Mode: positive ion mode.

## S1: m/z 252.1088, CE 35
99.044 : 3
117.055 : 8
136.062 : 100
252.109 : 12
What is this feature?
Level 2: Deoxyadenosine | C10H13N5O3 | [M+H]+ | Nc1ncnc2c1ncn2C1CC(O)C(CO)O1. Observed at 229 s.
Assigned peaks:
- m/z 99.044 C5H7O2+ (C5H7N5O lost)
- m/z 117.055 C5H9O3+ (C5H5N5 lost)
- m/z 136.062 C5H6N5+ protonated adenine
- m/z 252.109 precursor

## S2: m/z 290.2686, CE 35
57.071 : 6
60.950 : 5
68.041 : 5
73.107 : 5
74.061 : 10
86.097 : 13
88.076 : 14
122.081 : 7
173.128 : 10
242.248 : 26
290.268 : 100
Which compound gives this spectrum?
Ion formula C16H36NO3+; adduct and structure open. Observed at 238 s.
Candidates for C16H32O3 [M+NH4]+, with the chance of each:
- hydroxyhexadecanoate, CCCCCCCCCCCCCCC(O)C(=O)O 0.18
- 16-hydroxypalmitic acid, O=C(O)CCCCCCCCCCCCCCCO 0.04
- something else 0.78
Assigned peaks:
- m/z 57.071 C4H9+
- m/z 74.061 C3H8NO+
- m/z 86.097 C5H12N+
- m/z 88.076 C4H10NO+
- m/z 122.081 C4H12NO3+ (C12H24 lost)
- m/z 242.248 C15H32NO+ (CH4O2 lost)
- m/z 290.268 precursor

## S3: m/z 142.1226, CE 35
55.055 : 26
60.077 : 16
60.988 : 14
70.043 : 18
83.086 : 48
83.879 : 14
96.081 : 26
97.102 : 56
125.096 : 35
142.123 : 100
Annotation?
Ion formula C8H16NO+; adduct and structure open. Observed at 240 s.
Candidates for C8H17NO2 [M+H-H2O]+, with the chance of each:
- Pregabalin, CC(C)CC(CN)CC(=O)O 0.29
- 3-aminooctanoic acid, CCCCCC(N)CC(=O)O 0.03
- something else 0.68
Assigned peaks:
- m/z 55.055 C4H7+ (C4H9NO lost)
- m/z 83.086 C6H11+ (C2H5NO lost)
- m/z 96.081 C6H10N+ (C2H6O lost)
- m/z 97.102 C7H13+ (CH3NO lost)
- m/z 125.096 C8H13O+ (NH3 lost)
- m/z 142.123 precursor

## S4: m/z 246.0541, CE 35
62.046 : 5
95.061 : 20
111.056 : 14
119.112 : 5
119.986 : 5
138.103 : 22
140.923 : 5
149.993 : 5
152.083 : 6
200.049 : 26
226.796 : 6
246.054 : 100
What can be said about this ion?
Best formula C8H11N3O4S as [M+H]+; not identified further. Observed at 270 s.
Assigned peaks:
- m/z 95.061 C5H7N2+ (C3H5NO4S lost)
- m/z 111.056 C5H7N2O+ (C3H5NO3S lost)
- m/z 138.103 C7H12N3+ (CO4S lost)
- m/z 152.083 C7H10N3O+ (CH2O3S lost)
- m/z 200.049 C7H10N3O2S+ (CH2O2 lost)
- m/z 246.054 precursor

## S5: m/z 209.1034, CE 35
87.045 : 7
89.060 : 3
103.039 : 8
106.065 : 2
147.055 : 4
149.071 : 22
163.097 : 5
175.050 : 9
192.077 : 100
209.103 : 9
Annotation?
Ion formula C9H13N4O2+; adduct and structure open. Observed at 282 s.
Assigned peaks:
- m/z 87.045 C4H7O2+ (C5H6N4 lost)
- m/z 147.055 C8H7N2O+ (CH6N2O lost)
- m/z 149.071 C8H9N2O+ (CH4N2O lost)
- m/z 192.077 C9H10N3O2+ (NH3 lost)
- m/z 209.103 precursor

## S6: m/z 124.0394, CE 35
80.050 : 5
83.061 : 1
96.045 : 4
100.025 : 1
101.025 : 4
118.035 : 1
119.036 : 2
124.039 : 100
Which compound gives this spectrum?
Ion formula C6H6NO2+; adduct and structure open. May be an in-source fragment. Observed at 290 s.
Assigned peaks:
- m/z 80.050 C5H6N+ (CO2 lost)
- m/z 96.045 C5H6NO+ (CO lost)
- m/z 124.039 precursor

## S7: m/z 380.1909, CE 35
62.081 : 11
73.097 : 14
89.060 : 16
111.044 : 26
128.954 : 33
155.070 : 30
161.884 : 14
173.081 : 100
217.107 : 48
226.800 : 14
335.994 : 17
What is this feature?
Ion C16H30NO9+, likely [M+NH4]+ of C16H26O9; structure open. Class: Carboxylic acids and derivatives. Observed at 291 s.
Candidates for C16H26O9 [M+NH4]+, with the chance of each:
- O=C(O)CCCCC(=O)OCCOCCOC(=O)CCCCC(=O)O 0.63
- something else 0.37
Assigned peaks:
- m/z 89.060 C4H9O2+
- m/z 111.044 C6H7O2+
- m/z 155.070 C8H11O3+
- m/z 173.081 C8H13O4+
- m/z 217.107 C10H17O5+ (C6H13NO4 lost)

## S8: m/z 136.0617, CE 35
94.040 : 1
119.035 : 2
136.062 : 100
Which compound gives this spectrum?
Ion formula C5H6N5+; adduct and structure open. Observed at 312 s.
Assigned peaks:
- m/z 94.040 C4H4N3+ (CH2N2 lost)
- m/z 119.035 C5H3N4+ (NH3 lost)
- m/z 136.062 precursor

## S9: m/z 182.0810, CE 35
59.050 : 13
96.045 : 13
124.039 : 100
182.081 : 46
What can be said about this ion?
Ion C9H12NO3+, likely [M+H]+ of C9H11NO3; structure open. Observed at 320 s.
Candidates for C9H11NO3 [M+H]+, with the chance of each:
- 2-methoxyethyl pyridine-2-carboxylate, COCCOC(=O)c1ccccn1 0.19
- 3-hydroxypropyl pyridine-2-carboxylate, O=C(OCCCO)c1ccccn1 0.06
- something else 0.75
Assigned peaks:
- m/z 59.050 C3H7O+ (C6H5NO2 lost)
- m/z 96.045 C5H6NO+ (C4H6O2 lost)
- m/z 124.039 C6H6NO2+ (C3H6O lost)
- m/z 182.081 precursor

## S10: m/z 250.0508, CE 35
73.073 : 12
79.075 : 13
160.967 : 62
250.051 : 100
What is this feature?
Ion formula C7H17KNO4S+; adduct and structure open. Another ion of the same compound would help confirm this. Observed at 324 s.
Assigned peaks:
- m/z 160.967 C3H6KO3S+ (C4H11NO lost)
- m/z 250.051 precursor

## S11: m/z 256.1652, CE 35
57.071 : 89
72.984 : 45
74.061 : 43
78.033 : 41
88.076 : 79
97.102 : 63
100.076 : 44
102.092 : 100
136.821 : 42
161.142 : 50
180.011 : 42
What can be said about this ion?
Ion formula C12H22N3O3+; adduct and structure open. Another ion of the same compound would help confirm this. Observed at 327 s.
Assigned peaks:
- m/z 57.071 C4H9+ (C8H13N3O3 lost)
- m/z 74.061 C3H8NO+ (C9H14N2O2 lost)
- m/z 78.033 C5H4N+ (C7H18N2O3 lost)
- m/z 88.076 C4H10NO+ (C8H12N2O2 lost)
- m/z 97.102 C7H13+ (C5H9N3O3 lost)
- m/z 100.076 C5H10NO+ (C7H12N2O2 lost)
- m/z 102.092 C5H12NO+ (C7H10N2O2 lost)

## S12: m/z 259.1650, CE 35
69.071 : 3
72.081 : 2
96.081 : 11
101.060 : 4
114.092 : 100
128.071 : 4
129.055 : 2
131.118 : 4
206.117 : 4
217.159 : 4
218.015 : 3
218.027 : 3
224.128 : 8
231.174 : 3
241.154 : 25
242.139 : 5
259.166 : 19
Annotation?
Ion C12H23N2O4+, likely [M+H]+ of C12H22N2O4; structure open. Class: Fatty Acyls. Observed at 335 s.
Candidates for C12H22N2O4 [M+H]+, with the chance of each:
- NC(=O)CCCCCNC(=O)CCCCC(=O)O (in silico) 0.15
- something else 0.85
Assigned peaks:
- m/z 96.081 C6H10N+ (C6H13NO4 lost)
- m/z 101.060 C5H9O2+ (C7H14N2O2 lost)
- m/z 114.092 C6H12NO+ (C6H11NO3 lost)
- m/z 128.071 C6H10NO2+ (C6H13NO2 lost)
- m/z 131.118 C6H15N2O+ (C6H8O3 lost)
- m/z 224.128 C12H18NO3+ (H2O + NH3 lost)
- m/z 241.154 C12H21N2O3+ (H2O lost)
- m/z 242.139 C12H20NO4+ (NH3 lost)
- m/z 259.166 precursor

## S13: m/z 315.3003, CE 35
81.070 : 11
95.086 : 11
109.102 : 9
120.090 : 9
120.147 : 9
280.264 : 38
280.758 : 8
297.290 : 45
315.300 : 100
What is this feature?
Ion formula C18H39N2O2+; adduct and structure open. Observed at 341 s.
Assigned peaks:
- m/z 81.070 C6H9+
- m/z 95.086 C7H11+
- m/z 109.102 C8H13+
- m/z 280.264 C18H34NO+ (H2O + NH3 lost)
- m/z 297.290 C18H37N2O+ (H2O lost)
- m/z 315.300 precursor

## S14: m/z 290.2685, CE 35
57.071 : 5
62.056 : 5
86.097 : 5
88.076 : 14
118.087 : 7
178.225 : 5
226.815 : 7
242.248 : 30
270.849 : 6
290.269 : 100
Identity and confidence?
Ion formula C16H36NO3+; adduct and structure open. Observed at 344 s.
Candidates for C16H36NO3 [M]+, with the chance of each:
- dodecyl-hydroxy-bis(2-hydroxyethyl)azanium, CCCCCCCCCCCC[N+](O)(CCO)CCO 0.15
- CCCCCCCCCCCC[N+](CO)(CO)CCO (in silico) 0.04
- something else 0.81
Assigned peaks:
- m/z 57.071 C4H9+
- m/z 86.097 C5H12N+
- m/z 88.076 C4H10NO+
- m/z 118.087 C5H12NO2+ (C11H24O lost)
- m/z 242.248 C15H32NO+ (CH4O2 lost)
- m/z 290.269 precursor

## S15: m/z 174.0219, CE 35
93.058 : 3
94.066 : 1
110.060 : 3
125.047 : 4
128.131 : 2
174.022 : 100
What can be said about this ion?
Ion C6H8NO3S+, likely [M+H]+ of C6H7NO3S; structure open. Observed at 368 s.
Candidates, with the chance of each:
- 6-methylpyridine-3-sulfonic acid, Cc1ccc(S(=O)(=O)O)cn1 as [M+H]+ 0.10
- Metanilic acid, Nc1cccc(S(=O)(=O)O)c1 as [M+H]+ 0.08
- Sulfanilic acid, Nc1ccc(S(=O)(=O)O)cc1 as [M+H]+ 0.06
- 1-methylpyridin-1-ium-4-sulfonic acid, C[n+]1ccc(S(=O)(=O)O)cc1 as [M]+ 0.04
- something else 0.72
Assigned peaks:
- m/z 93.058 C6H7N+•
- m/z 94.066 C6H8N+ (SO3 lost)
- m/z 110.060 C6H8NO+ (O2S lost)
- m/z 125.047 C6H7NO2+•
- m/z 174.022 precursor

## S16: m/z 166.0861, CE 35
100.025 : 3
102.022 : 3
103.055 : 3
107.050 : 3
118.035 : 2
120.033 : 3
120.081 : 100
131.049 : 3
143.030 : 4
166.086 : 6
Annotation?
Level 2: Phenylalanine | C9H11NO2 | [M+H]+ | NC(Cc1ccccc1)C(=O)O. Observed at 387 s.
Assigned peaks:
- m/z 103.055 C8H7+ (CH5NO2 lost)
- m/z 107.050 C7H7O+ (C2H5NO lost)
- m/z 120.081 C8H10N+ (CH2O2 lost)
- m/z 131.049 C9H7O+ (H2O + NH3 lost)
- m/z 166.086 precursor

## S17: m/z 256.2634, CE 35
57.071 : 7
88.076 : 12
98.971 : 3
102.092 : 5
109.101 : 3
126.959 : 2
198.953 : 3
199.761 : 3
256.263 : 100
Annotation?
Ion C16H34NO+, likely [M+H]+ of C16H33NO; structure open. Observed at 387 s.
Candidates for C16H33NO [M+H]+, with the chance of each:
- Palmitamide, CCCCCCCCCCCCCCCC(N)=O 0.21
- 4-Dodecylmorpholine, CCCCCCCCCCCCN1CCOCC1 0.04
- something else 0.75
Assigned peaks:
- m/z 57.071 C4H9+ (C12H25NO lost)
- m/z 88.076 C4H10NO+ (C12H24 lost)
- m/z 102.092 C5H12NO+ (C11H22 lost)
- m/z 109.101 C8H13+ (C8H21NO lost)
- m/z 256.263 precursor

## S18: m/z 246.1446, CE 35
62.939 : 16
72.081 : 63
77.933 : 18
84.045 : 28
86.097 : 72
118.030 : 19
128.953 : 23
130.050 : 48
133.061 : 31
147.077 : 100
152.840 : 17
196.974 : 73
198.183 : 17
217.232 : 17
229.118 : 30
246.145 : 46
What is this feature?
Ion C10H20N3O4+, likely [M+H]+ of C10H19N3O4; structure open. Observed at 405 s.
Candidates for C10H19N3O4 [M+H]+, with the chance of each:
- H-Val-Gln-OH, CC(C)C(N)C(=O)NC(CCC(N)=O)C(=O)O 0.53
- something else 0.47
Assigned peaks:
- m/z 72.081 C4H10N+ (C6H10N2O4 lost)
- m/z 84.045 C4H6NO+ (C6H14N2O3 lost)
- m/z 86.097 C5H12N+ (C5H8N2O4 lost)
- m/z 130.050 C5H8NO3+ (C5H12N2O lost)
- m/z 133.061 C4H9N2O3+ (C6H11NO lost)
- m/z 147.077 C5H11N2O3+ (C5H9NO lost)
- m/z 229.118 C10H17N2O4+ (NH3 lost)
- m/z 246.145 precursor

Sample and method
Acquired on: Q Exactive
This injection: run type: pooled QC; method: HILIC positive mode DDA; material: Marine particulate matter; chromatography: HILIC; SeQuant ZIC- pHILIC (150 x 2.1mm,5um)
Title: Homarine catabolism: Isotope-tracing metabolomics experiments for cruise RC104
